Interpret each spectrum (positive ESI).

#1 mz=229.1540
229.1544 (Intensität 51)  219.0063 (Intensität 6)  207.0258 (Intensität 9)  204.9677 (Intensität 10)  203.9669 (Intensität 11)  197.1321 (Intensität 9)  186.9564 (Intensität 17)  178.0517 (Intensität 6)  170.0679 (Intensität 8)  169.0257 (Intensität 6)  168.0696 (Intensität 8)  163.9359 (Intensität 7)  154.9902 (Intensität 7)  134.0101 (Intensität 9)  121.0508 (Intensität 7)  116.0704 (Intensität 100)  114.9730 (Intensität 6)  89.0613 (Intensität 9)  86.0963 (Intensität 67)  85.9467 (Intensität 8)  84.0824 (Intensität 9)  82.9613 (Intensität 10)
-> Likely formula C11H20N2O3 ([M+H]+, ion C11H21N2O3+). Class: Carboxylic acids and derivatives. (p = 0.92). Retention 44 s.
Peak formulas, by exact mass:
  m/z 86.0963 C5H12N+
  m/z 116.0704 C5H10NO2+
  m/z 229.1544 precursor
Possible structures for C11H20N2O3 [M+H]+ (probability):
  H-Ile-Pro-OH, CCC(C)C(N)C(=O)N1CCCC1C(=O)O: 0.11
  Leucylproline, CC(C)CC(N)C(=O)N1CCCC1C(=O)O: 0.09
  other: 0.80

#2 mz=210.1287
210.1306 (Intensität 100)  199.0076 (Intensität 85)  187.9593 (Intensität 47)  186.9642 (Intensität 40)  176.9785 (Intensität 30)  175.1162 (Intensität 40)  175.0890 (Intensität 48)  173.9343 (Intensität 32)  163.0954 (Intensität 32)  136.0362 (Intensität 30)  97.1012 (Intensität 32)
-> No confident match or formula. Retention 50 s.

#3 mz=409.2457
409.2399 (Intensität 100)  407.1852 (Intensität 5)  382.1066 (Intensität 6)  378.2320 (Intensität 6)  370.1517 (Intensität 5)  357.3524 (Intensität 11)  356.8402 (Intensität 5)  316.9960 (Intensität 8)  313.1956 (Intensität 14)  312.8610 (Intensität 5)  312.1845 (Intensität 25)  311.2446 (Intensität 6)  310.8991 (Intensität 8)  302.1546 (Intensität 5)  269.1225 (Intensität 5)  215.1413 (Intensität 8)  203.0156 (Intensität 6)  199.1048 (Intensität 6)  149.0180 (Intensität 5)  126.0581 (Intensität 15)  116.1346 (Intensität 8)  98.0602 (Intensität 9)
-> No annotation. Retention 98 s.

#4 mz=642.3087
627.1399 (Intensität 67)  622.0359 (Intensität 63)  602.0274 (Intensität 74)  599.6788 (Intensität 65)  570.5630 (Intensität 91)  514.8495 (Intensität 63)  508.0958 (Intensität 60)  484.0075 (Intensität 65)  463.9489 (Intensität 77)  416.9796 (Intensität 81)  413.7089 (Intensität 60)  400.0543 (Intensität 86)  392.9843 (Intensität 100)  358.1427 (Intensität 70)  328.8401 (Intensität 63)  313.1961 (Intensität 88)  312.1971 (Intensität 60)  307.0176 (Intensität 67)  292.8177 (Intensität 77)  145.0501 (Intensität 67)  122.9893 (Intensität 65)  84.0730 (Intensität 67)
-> No annotation. Retention 116 s.

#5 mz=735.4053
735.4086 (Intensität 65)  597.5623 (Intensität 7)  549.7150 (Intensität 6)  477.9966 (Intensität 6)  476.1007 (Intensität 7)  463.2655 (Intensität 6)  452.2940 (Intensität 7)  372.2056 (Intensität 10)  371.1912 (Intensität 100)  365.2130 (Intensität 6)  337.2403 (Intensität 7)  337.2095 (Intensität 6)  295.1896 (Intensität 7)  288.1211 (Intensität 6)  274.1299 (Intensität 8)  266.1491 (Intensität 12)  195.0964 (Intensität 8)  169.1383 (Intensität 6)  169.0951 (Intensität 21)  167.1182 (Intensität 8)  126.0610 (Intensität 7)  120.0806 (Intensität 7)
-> Unknown. Retention 128 s.

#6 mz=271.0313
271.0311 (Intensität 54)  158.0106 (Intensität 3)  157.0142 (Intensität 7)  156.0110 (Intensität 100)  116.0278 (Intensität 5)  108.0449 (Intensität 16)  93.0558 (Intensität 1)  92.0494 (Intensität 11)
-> sulfamethizole, C9H10N4O2S2, [M+H]+, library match (level 2). SMILES Cc1nnc(NS(=O)(=O)c2ccc(N)cc2)s1. Compound class: Benzenoids / Benzene and substituted derivatives. Retention 132 s.
Peak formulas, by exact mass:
  m/z 92.0494 C6H6N+ (*c1ccc(N)cc1)
  m/z 108.0449 C6H6NO+
  m/z 116.0278 C3H6N3S+
  m/z 156.0110 C6H6NO2S+ (*S(=O)(=O)c1ccc(N)cc1)
  m/z 271.0311 precursor

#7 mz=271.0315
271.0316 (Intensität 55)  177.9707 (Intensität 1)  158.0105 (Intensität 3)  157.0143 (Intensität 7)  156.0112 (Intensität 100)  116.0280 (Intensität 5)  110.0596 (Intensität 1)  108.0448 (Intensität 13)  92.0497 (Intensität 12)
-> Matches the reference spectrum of sulfamethizole. Formula C9H10N4O2S2, ion [M+H]+, structure Cc1nnc(NS(=O)(=O)c2ccc(N)cc2)s1. Compound class: Benzene and substituted derivatives. Retention 133 s.
Peak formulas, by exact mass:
  m/z 92.0497 C6H6N+ (*c1ccc(N)cc1)
  m/z 108.0448 C6H6NO+
  m/z 116.0280 C3H6N3S+
  m/z 156.0112 C6H6NO2S+ (*S(=O)(=O)c1ccc(N)cc1)
  m/z 271.0316 precursor

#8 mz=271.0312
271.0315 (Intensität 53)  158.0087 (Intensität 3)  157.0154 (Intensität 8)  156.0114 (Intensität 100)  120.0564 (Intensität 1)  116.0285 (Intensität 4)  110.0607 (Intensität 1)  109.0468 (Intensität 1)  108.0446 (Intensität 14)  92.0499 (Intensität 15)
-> Neutral formula C9H10N4O2S2 ([M+H]+); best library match sulfamethizole, SMILES Cc1nnc(NS(=O)(=O)c2ccc(N)cc2)s1. Compound class: Benzenoids / Benzene and substituted derivatives. Retention 134 s.
Peak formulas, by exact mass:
  m/z 92.0499 C6H6N+ (*c1ccc(N)cc1)
  m/z 108.0446 C6H6NO+
  m/z 116.0285 C3H6N3S+
  m/z 156.0114 C6H6NO2S+ (*S(=O)(=O)c1ccc(N)cc1)
  m/z 158.0087 C6H8NS2+
  m/z 271.0315 precursor

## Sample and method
Organism: Homo sapiens
Acquired on: impact
Study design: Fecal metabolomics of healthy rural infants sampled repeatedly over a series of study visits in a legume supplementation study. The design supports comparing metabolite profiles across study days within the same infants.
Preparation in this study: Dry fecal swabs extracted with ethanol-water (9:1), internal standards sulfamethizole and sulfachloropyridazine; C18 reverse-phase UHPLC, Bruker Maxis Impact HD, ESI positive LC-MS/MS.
Time: day 0
Extract: ethanol-water (9:1)
Method: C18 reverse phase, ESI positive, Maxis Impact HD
Clinical group: healthy
Material: feces
Title: Malawi Legume Study
Tags: Stool, metabolomics
